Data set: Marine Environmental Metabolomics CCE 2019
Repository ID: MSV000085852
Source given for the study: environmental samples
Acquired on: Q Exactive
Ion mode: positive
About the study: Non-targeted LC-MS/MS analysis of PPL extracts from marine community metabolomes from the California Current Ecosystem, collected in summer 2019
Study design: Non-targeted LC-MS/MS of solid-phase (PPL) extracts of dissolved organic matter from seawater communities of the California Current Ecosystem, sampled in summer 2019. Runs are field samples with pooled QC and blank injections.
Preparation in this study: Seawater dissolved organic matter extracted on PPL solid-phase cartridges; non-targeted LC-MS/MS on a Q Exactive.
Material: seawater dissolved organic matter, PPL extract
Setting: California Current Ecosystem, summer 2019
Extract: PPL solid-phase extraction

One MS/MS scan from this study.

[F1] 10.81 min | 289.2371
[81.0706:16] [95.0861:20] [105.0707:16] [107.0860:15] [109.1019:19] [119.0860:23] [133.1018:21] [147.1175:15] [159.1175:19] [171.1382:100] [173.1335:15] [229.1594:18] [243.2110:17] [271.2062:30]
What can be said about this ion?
C16H33O4+; most likely C16H32O4 as [M+H]+. No structure assigned.
Annotated peaks: 173.1335 C13H17+ | 171.1382 C10H19O2+ | 147.1175 C11H15+ | 119.0860 C9H11+ | 109.1019 C8H13+ | 107.0860 C8H11+ | 105.0707 C8H9+ | 95.0861 C7H11+ | 81.0706 C6H9+
